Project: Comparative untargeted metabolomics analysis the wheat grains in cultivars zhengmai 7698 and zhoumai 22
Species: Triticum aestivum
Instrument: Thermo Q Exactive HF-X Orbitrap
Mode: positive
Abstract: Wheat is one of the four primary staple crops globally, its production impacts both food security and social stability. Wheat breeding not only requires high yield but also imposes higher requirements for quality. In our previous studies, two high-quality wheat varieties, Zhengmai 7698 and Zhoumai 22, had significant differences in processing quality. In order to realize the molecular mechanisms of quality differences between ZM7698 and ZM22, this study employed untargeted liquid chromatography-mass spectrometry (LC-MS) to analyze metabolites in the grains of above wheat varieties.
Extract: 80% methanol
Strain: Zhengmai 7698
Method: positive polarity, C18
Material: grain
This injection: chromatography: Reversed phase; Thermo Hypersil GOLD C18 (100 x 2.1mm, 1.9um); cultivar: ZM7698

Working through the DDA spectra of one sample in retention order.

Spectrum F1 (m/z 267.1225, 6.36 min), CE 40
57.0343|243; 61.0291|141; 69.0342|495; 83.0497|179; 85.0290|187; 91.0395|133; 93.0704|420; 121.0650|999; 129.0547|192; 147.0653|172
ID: Composition C14H19O5+; not identified further. Confidence 1.00.
Ranked candidates for C14H20O6 [M+H-H2O]+: Cc1ccc(C2OC(CO)C(O)C(C(O)CO)O2)cc1 (0.06); Cc1ccc(C2OCC(O)C(C(O)C(O)CO)O2)cc1 (0.06); none of these (0.88)
Peaks: 147.0653 C6H11O4+; 129.0547 C6H9O3+; 121.0650 C8H9O+; 93.0704 C7H9+; 91.0395 C3H7O3+; 85.0290 C4H5O2+; 83.0497 C5H7O+; 69.0342 C4H5O+; 61.0291 C2H5O2+; 57.0343 C3H5O+

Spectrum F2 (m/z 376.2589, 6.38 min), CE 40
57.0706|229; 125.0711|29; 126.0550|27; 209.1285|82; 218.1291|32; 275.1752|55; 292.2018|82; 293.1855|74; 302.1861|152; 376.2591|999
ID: Composition C21H34N3O3+; not identified further. Confidence 0.97.
Peaks: 376.2591 C21H34N3O3+ (precursor); 302.1861 C17H24N3O2+ (C4H10O lost); 293.1855 C16H25N2O3+ (C5H9N lost); 292.2018 C16H26N3O2+ (C5H8O lost); 275.1752 C16H23N2O2+; 218.1291 C12H16N3O+; 209.1285 C11H17N2O2+; 126.0550 C6H8NO2+; 125.0711 C6H9N2O+; 57.0706 C4H9+

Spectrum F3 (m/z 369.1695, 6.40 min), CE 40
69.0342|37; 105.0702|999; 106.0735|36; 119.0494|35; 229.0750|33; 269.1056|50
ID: Composition C22H25O5+; not identified further. Confidence 0.94.
Ranked candidates: Cc1ccc(C2OC3COC(c4ccc(C)cc4)OC3C(C(O)CO)O2)cc1 as [M+H-H2O]+ (0.30); Cc1ccc(C2OCC3OC4COC(c5ccc(C)cc5)OC4C3O2)cc1 as [M+H]+ (in silico) (0.04); Cc1ccc(C2OCC3OCC4OC(c5ccc(C)cc5)OC4C3O2)cc1 as [M+H]+ (in silico) (0.04); none of these (0.62)
Peaks: 105.0702 C8H9+

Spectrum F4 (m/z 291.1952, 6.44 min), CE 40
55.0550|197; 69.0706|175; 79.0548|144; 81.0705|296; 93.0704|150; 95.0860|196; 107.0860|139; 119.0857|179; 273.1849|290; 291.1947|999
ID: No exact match. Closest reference: FA 18:3;O2 ([M+H-H2O]+ 293.2111), shifted by -2.0157 (-H2). Ion formula C18H27O3+. The scaffold is a hypothesis.
Peaks: 291.1947 C18H27O3+ (precursor); 273.1849 C18H25O2+ (H2O lost); 119.0857 C9H11+; 107.0860 C8H11+; 95.0860 C7H11+; 93.0704 C7H9+; 81.0705 C6H9+; 79.0548 C6H7+; 69.0706 C5H9+; 55.0550 C4H7+

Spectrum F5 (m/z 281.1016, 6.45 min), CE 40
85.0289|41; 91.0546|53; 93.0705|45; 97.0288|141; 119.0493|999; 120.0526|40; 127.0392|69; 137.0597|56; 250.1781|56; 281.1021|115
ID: Composition C14H17O6+; not identified further. Confidence 0.95.
Peaks: 281.1021 C14H17O6+ (precursor); 137.0597 C8H9O2+; 127.0392 C6H7O3+; 119.0493 C8H7O+; 97.0288 C5H5O2+; 93.0705 C7H9+; 91.0546 C7H7+; 85.0289 C4H5O2+

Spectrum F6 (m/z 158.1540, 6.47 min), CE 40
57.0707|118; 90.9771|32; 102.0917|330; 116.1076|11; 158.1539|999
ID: C9H20NO+; most likely C9H19NO as [M+H]+. No structure assigned. Confidence 0.98.
Peaks: 158.1539 C9H20NO+ (precursor); 102.0917 C5H12NO+ (C4H8 lost); 57.0707 C4H9+

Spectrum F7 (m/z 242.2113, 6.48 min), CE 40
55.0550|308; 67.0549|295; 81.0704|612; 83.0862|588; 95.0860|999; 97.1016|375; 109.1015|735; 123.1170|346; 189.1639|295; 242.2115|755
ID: Composition C14H28NO2+; not identified further. Confidence 1.00.
Peaks: 242.2115 C14H28NO2+ (precursor); 189.1639 C14H21+ (2 H2O + NH3 lost); 123.1170 C9H15+; 109.1015 C8H13+; 97.1016 C7H13+; 95.0860 C7H11+; 83.0862 C6H11+; 81.0704 C6H9+; 67.0549 C5H7+; 55.0550 C4H7+

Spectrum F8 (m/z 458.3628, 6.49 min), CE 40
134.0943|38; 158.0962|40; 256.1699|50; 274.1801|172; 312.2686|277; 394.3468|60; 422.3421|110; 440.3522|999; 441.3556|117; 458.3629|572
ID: Composition C29H48NO3+; not identified further. Confidence 0.99.
Peaks: 458.3629 C29H48NO3+ (precursor); 440.3522 C29H46NO2+ (H2O lost); 422.3421 C29H44NO+ (2 H2O lost); 394.3468 C28H44N+ (CH2O2 + H2O lost); 312.2686 C22H34N+; 274.1801 C17H24NO2+; 256.1699 C17H22NO+; 158.0962 C11H12N+

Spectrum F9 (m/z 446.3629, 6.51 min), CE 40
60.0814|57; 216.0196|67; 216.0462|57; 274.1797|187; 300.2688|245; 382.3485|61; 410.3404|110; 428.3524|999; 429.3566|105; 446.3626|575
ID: Composition C28H48NO3+; not identified further. Confidence 1.00.
Peaks: 446.3626 C28H48NO3+ (precursor); 428.3524 C28H46NO2+ (H2O lost); 382.3485 C27H44N+ (CH2O2 + H2O lost); 300.2688 C21H34N+; 274.1797 C17H24NO2+; 60.0814 C3H10N+

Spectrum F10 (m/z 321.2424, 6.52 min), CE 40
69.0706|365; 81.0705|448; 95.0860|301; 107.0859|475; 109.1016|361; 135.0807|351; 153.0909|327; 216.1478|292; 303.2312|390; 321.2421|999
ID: Composition C20H33O3+; not identified further. Confidence 1.00.
Peaks: 321.2421 C20H33O3+ (precursor); 153.0909 C9H13O2+; 135.0807 C9H11O+; 109.1016 C8H13+; 107.0859 C8H11+; 95.0860 C7H11+; 81.0705 C6H9+; 69.0706 C5H9+

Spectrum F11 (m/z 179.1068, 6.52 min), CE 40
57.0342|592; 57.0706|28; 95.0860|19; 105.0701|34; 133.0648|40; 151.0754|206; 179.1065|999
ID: C11H15O2+; most likely C11H14O2 as [M+H]+. No structure assigned. Confidence 0.99.
Peaks: 179.1065 C11H15O2+ (precursor); 151.0754 C9H11O2+ (C2H4 lost); 133.0648 C9H9O+ (C2H6O lost); 105.0701 C8H9+ (C3H6O2 lost); 57.0706 C4H9+; 57.0342 C3H5O+

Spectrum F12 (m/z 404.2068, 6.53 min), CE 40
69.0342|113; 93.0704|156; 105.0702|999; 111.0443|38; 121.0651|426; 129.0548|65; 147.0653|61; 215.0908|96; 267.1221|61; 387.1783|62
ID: C22H30NO6+; most likely C22H26O6 as [M+NH4]+. No structure assigned. Confidence 0.96.
Ranked candidates for C22H26O6 [M+NH4]+: Cc1ccc(C2OC3COC(c4ccc(C)cc4)OC3C(C(O)CO)O2)cc1 (0.47); Cc1ccc(C2OCC(C(O)C(O)C3COC(c4ccc(C)cc4)O3)O2)cc1 (0.09); Cc1ccccc1C1OC2COC(c3ccccc3C)OC2C(C(O)CO)O1 (0.04); Cc1ccc(C2OCC(C3OC(c4ccc(C)cc4)OC3C(O)CO)O2)cc1 (0.03); none of these (0.37)
Peaks: 147.0653 C6H11O4+; 129.0548 C6H9O3+; 121.0651 C8H9O+; 105.0702 C8H9+; 93.0704 C7H9+; 69.0342 C4H5O+

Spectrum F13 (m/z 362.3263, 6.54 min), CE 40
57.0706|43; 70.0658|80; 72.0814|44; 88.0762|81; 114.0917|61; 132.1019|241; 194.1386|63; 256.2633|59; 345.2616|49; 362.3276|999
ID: C20H44NO4+; most likely C20H44NO4 as [M]+. No structure assigned. Class: Organooxygen compounds. Confidence 0.92.
Ranked candidates for C20H44NO4 [M]+: CCCCCCCCCCCC[N+](CCO)(CCO)CCOCCO (in silico) (0.19); none of these (0.81)
Peaks: 362.3276 C20H44NO4+ (precursor); 256.2633 C16H34NO+; 194.1386 C8H20NO4+; 132.1019 C6H14NO2+; 114.0917 C6H12NO+; 88.0762 C4H10NO+; 72.0814 C4H10N+; 70.0658 C4H8N+; 57.0706 C4H9+

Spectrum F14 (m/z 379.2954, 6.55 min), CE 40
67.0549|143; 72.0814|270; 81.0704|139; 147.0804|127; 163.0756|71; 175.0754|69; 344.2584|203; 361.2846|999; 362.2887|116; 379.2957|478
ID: C22H39N2O3+; most likely C22H38N2O3 as [M+H]+. No structure assigned. Confidence 0.73.
Peaks: 379.2957 C22H39N2O3+ (precursor); 361.2846 C22H37N2O2+ (H2O lost); 344.2584 C22H34NO2+ (H2O + NH3 lost); 175.0754 C11H11O2+; 163.0756 C10H11O2+; 147.0804 C10H11O+; 81.0704 C6H9+; 72.0814 C4H10N+; 67.0549 C5H7+

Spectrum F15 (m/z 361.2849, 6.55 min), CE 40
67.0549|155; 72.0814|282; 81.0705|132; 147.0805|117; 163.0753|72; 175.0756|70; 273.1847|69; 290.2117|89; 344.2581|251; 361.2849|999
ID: Best ion formula, uncertain: C22H37N2O2+. Confidence 0.52.
Peaks: 361.2849 C22H37N2O2+ (precursor); 344.2581 C22H34NO2+ (NH3 lost); 290.2117 C18H28NO2+ (C4H9N lost); 273.1847 C18H25O2+ (C4H12N2 lost); 175.0756 C11H11O2+; 163.0753 C10H11O2+; 147.0805 C10H11O+; 81.0705 C6H9+; 72.0814 C4H10N+; 67.0549 C5H7+

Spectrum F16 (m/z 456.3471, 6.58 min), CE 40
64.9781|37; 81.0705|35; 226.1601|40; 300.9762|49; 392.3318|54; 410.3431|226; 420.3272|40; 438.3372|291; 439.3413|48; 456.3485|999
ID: Ion C29H46NO3+; neutral C29H45NO3, RDBE 8; structure open.
Peaks: 456.3485 C29H46NO3+ (precursor); 438.3372 C29H44NO2+ (H2O lost); 420.3272 C29H42NO+ (2 H2O lost); 410.3431 C28H44NO+ (CH2O2 lost); 392.3318 C28H42N+ (CH2O2 + H2O lost); 226.1601 C16H20N+; 81.0705 C6H9+

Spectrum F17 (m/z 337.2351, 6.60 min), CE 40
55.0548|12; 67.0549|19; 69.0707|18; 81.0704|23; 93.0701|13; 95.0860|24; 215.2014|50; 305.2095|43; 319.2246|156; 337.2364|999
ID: C18H34NaO4+; most likely C18H34O4 as [M+Na]+. No structure assigned. Confidence 0.94.
Peaks: 337.2364 C18H34NaO4+ (precursor); 319.2246 C18H32NaO3+ (H2O lost); 305.2095 C17H30NaO3+ (CH4O lost); 215.2014 C13H27O2+; 95.0860 C7H11+; 93.0701 C7H9+; 81.0704 C6H9+; 69.0707 C5H9+; 67.0549 C5H7+; 55.0548 C4H7+

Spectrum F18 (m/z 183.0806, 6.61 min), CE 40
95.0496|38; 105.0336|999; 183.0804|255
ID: Composition C13H11O+; not identified further. Confidence 1.00.
Peaks: 183.0804 C13H11O+ (precursor); 105.0336 C7H5O+ (C6H6 lost)

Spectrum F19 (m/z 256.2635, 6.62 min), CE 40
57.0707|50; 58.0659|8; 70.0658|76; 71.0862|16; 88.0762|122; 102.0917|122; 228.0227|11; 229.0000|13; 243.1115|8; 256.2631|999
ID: Composition C16H34NO+; not identified further. Class: Organonitrogen compounds. Confidence 1.00.
Peaks: 256.2631 C16H34NO+ (precursor); 102.0917 C5H12NO+; 88.0762 C4H10NO+; 71.0862 C5H11+; 70.0658 C4H8N+; 58.0659 C3H8N+; 57.0707 C4H9+

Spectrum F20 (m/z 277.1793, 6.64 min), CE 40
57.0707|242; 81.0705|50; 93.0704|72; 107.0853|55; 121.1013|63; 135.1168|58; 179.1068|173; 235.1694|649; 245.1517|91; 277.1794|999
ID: Composition C17H25O3+; not identified further. Confidence 1.00.
Peaks: 277.1794 C17H25O3+ (precursor); 235.1694 C15H23O2+ (C2H2O lost); 179.1068 C11H15O2+ (C6H10O lost); 135.1168 C10H15+; 121.1013 C9H13+; 107.0853 C8H11+; 93.0704 C7H9+; 81.0705 C6H9+; 57.0707 C4H9+

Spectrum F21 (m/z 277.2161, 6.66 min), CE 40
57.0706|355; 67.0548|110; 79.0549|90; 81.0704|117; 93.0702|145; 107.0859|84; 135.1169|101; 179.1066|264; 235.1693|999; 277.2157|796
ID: Composition C18H29O2+; not identified further. Confidence 1.00.
Peaks: 277.2157 C18H29O2+ (precursor); 235.1693 C15H23O2+ (C3H6 lost); 179.1066 C11H15O2+ (C7H14 lost); 135.1169 C10H15+; 107.0859 C8H11+; 93.0702 C7H9+; 81.0704 C6H9+; 79.0549 C6H7+; 67.0548 C5H7+; 57.0706 C4H9+

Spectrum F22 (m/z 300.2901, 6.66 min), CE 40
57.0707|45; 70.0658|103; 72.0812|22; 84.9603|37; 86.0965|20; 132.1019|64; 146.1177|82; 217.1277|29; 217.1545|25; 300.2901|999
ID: Composition C18H38NO2+; not identified further. May be an in-source fragment. Confidence 0.96.
Peaks: 300.2901 C18H38NO2+ (precursor); 146.1177 C7H16NO2+; 132.1019 C6H14NO2+; 86.0965 C5H12N+; 72.0812 C4H10N+; 70.0658 C4H8N+; 57.0707 C4H9+

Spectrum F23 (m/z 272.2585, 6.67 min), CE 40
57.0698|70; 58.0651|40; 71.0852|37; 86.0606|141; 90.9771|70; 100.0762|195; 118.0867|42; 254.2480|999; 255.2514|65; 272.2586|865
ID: C16H34NO2+; most likely C16H33NO2 as [M+H]+. No structure assigned. Confidence 0.79.
Ranked candidates for C16H33NO2 [M+H]+: CCCCCCCCCCCCN1CCOC(O)C1 (in silico) (0.11); none of these (0.89)
Peaks: 272.2586 C16H34NO2+ (precursor); 254.2480 C16H32NO+ (H2O lost); 118.0867 C5H12NO2+; 100.0762 C5H10NO+; 86.0606 C4H8NO+; 58.0651 C3H8N+; 57.0698 C4H9+

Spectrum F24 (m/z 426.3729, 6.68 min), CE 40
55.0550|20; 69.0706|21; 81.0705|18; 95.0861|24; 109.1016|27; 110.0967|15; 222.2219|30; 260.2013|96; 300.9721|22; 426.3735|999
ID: Best ion formula, uncertain: C29H48NO+. Confidence 0.63.
Peaks: 426.3735 C29H48NO+ (precursor); 260.2013 C17H26NO+; 222.2219 C15H28N+; 110.0967 C7H12N+; 109.1016 C8H13+; 95.0861 C7H11+; 81.0705 C6H9+; 69.0706 C5H9+; 55.0550 C4H7+

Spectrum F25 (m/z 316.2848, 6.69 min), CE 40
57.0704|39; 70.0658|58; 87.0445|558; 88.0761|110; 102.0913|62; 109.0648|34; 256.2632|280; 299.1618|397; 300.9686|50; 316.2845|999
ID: Composition C18H38NO3+; not identified further. Confidence 0.99.
Ranked candidates for C18H37NO3 [M+H]+: 2-[dodecyl(2-hydroxyethyl)amino]ethyl acetate, CCCCCCCCCCCCN(CCO)CCOC(C)=O (0.28); none of these (0.72)
Peaks: 316.2845 C18H38NO3+ (precursor); 256.2632 C16H34NO+ (C2H4O2 lost); 109.0648 C7H9O+; 102.0913 C5H12NO+; 88.0761 C4H10NO+; 87.0445 C4H7O2+; 70.0658 C4H8N+; 57.0704 C4H9+

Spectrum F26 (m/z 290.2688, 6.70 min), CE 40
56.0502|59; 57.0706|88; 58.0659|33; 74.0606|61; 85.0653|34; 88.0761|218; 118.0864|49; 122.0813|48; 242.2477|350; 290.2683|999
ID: C16H36NO3+; most likely C16H35NO3 as [M+H]+. No structure assigned. Confidence 0.87.
Ranked candidates for C16H35NO3 [M+H]+: N,N-bis(2-hydroxyethyl)dodecan-1-amine oxide, CCCCCCCCCCCC[N+]([O-])(CCO)CCO (0.49); none of these (0.51)
Peaks: 290.2683 C16H36NO3+ (precursor); 242.2477 C15H32NO+ (CH4O2 lost); 122.0813 C4H12NO3+; 118.0864 C5H12NO2+; 88.0761 C4H10NO+; 85.0653 C5H9O+; 74.0606 C3H8NO+; 58.0659 C3H8N+; 57.0706 C4H9+; 56.0502 C3H6N+

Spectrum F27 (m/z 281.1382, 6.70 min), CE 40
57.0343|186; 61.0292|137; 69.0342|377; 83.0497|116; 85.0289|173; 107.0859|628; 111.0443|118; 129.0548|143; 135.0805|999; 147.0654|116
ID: Composition C15H21O5+; not identified further. Confidence 1.00.
Ranked candidates for C15H22O6 [M+H-H2O]+: Cc1ccc(C2OC(CO)C(O)C(C(O)CO)O2)cc1C (0.27); Cc1ccc(C2OCC(O)C(C(O)C(O)CO)O2)cc1C (0.09); Cc1ccc(C2OCC(O)C(C(O)C(O)CO)O2)c(C)c1 (0.07); none of these (0.57)
Peaks: 147.0654 C6H11O4+; 135.0805 C9H11O+; 129.0548 C6H9O3+; 111.0443 C6H7O2+; 107.0859 C8H11+; 85.0289 C4H5O2+; 83.0497 C5H7O+; 69.0342 C4H5O+; 61.0292 C2H5O2+; 57.0343 C3H5O+

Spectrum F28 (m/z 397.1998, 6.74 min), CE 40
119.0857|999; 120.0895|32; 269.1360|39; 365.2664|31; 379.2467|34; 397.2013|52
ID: Composition C24H29O5+; not identified further. Confidence 0.96.
Ranked candidates for C24H30O6 [M+H-H2O]+: Dimethyldibenzylidene sorbitol, Cc1ccc(C2OC3COC(c4ccc(C)c(C)c4)OC3C(C(O)CO)O2)cc1C (0.21); Cc1ccc(C)c(C2OC3COC(c4cc(C)ccc4C)OC3C(C(O)CO)O2)c1 (0.07); none of these (0.72)
Peaks: 397.2013 C24H29O5+ (precursor); 119.0857 C9H11+

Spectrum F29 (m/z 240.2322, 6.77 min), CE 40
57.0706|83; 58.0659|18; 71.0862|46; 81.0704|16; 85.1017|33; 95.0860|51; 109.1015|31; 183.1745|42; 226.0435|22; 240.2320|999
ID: Composition C15H30NO+; not identified further. Confidence 1.00.
Ranked candidates for C15H31NO2 [M+H-H2O]+: Lauric isopropanolamide, CCCCCCCCCCCC(=O)NCC(C)O (0.15); N-(3-hydroxypropyl)dodecanamide, CCCCCCCCCCCC(=O)NCCCO (0.08); none of these (0.77)
Peaks: 240.2320 C15H30NO+ (precursor); 183.1745 C12H23O+ (C3H7N lost); 109.1015 C8H13+; 95.0860 C7H11+; 85.1017 C6H13+; 81.0704 C6H9+; 71.0862 C5H11+; 58.0659 C3H8N+; 57.0706 C4H9+

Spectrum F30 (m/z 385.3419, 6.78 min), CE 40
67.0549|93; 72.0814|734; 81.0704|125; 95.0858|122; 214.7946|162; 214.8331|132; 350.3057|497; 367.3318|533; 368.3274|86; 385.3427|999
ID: C22H45N2O3+; most likely C22H44N2O3 as [M+H]+. No structure assigned. Confidence 0.94.
Peaks: 385.3427 C22H45N2O3+ (precursor); 367.3318 C22H43N2O2+ (H2O lost); 350.3057 C22H40NO2+ (H2O + NH3 lost); 95.0858 C7H11+; 81.0704 C6H9+; 72.0814 C4H10N+; 67.0549 C5H7+

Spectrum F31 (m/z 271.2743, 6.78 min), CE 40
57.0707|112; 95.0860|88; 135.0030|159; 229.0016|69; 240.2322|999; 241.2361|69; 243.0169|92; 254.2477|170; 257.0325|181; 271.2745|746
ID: C16H35N2O+; most likely C16H34N2O as [M+H]+. No structure assigned. Confidence 0.91.
Ranked candidates for C16H34N2O [M+H]+: N-[3-(methylamino)propyl]dodecanamide, CCCCCCCCCCCC(=O)NCCCNC (0.49); none of these (0.51)
Peaks: 271.2745 C16H35N2O+ (precursor); 254.2477 C16H32NO+ (NH3 lost); 240.2322 C15H30NO+ (CH5N lost); 95.0860 C7H11+; 57.0707 C4H9+

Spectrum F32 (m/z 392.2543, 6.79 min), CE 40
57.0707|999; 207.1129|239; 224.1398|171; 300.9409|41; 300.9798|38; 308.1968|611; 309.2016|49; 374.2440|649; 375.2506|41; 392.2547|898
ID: C21H34N3O4+; most likely C21H33N3O4 as [M+H]+. No structure assigned. Confidence 0.75.
Ranked candidates for C21H33N3O4 [M+H]+: CC(C)(C)C(=O)Nc1cc(NC(=O)C(C)(C)C)c(O)c(NC(=O)C(C)(C)C)c1 (in silico) (0.19); none of these (0.81)
Peaks: 392.2547 C21H34N3O4+ (precursor); 374.2440 C21H32N3O3+ (H2O lost); 308.1968 C16H26N3O3+ (C5H8O lost); 224.1398 C11H18N3O2+; 207.1129 C11H15N2O2+; 57.0707 C4H9+

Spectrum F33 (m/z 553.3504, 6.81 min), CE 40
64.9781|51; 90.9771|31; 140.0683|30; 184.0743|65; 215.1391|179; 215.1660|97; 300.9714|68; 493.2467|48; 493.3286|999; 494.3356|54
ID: C32H50NaO6+; most likely C32H50O6 as [M+Na]+. No structure assigned. Confidence 0.93.
Peaks: 493.3286 C30H46NaO4+ (C2H4O2 lost)

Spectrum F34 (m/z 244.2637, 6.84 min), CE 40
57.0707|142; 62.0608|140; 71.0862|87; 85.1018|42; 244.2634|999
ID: C15H34NO+; most likely C15H33NO as [M+H]+. No structure assigned. Confidence 0.99.
Ranked candidates for C15H33NO [M+H]+: 2-(tridecan-2-ylamino)ethanol, CCCCCCCCCCCC(C)NCCO (0.16); none of these (0.84)
Peaks: 244.2634 C15H34NO+ (precursor); 85.1018 C6H13+; 71.0862 C5H11+; 62.0608 C2H8NO+; 57.0707 C4H9+

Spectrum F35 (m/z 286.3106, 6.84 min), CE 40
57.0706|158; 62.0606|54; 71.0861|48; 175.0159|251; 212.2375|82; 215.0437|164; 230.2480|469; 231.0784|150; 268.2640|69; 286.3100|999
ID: C18H40NO+; most likely C18H39NO as [M+H]+. No structure assigned. Confidence 0.95.
Peaks: 286.3100 C18H40NO+ (precursor); 230.2480 C14H32NO+ (C4H8 lost); 212.2375 C14H30N+ (C4H10O lost); 71.0861 C5H11+; 62.0606 C2H8NO+; 57.0706 C4H9+

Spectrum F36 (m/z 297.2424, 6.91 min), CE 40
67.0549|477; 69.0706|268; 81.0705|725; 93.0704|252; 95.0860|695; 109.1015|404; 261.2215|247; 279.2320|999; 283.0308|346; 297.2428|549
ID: Composition C18H33O3+; not identified further. Confidence 1.00.
Peaks: 297.2428 C18H33O3+ (precursor); 279.2320 C18H31O2+ (H2O lost); 261.2215 C18H29O+ (2 H2O lost); 109.1015 C8H13+; 95.0860 C7H11+; 93.0704 C7H9+; 81.0705 C6H9+; 69.0706 C5H9+; 67.0549 C5H7+

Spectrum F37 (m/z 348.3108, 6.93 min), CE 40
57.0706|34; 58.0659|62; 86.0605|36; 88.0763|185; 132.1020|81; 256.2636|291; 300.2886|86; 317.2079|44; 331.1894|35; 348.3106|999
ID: Composition C19H42NO4+; not identified further. Confidence 0.97.
Peaks: 348.3106 C19H42NO4+ (precursor); 256.2636 C16H34NO+ (C3H8O3 lost); 132.1020 C6H14NO2+; 88.0763 C4H10NO+; 86.0605 C4H8NO+; 58.0659 C3H8N+; 57.0706 C4H9+

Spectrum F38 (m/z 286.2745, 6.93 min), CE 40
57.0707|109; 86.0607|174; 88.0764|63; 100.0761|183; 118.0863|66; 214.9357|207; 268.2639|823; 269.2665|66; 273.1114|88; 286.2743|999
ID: C17H36NO2+; most likely C17H35NO2 as [M+H]+. No structure assigned. Confidence 0.86.
Peaks: 286.2743 C17H36NO2+ (precursor); 268.2639 C17H34NO+ (H2O lost); 118.0863 C5H12NO2+; 100.0761 C5H10NO+; 88.0764 C4H10NO+; 86.0607 C4H8NO+; 57.0707 C4H9+
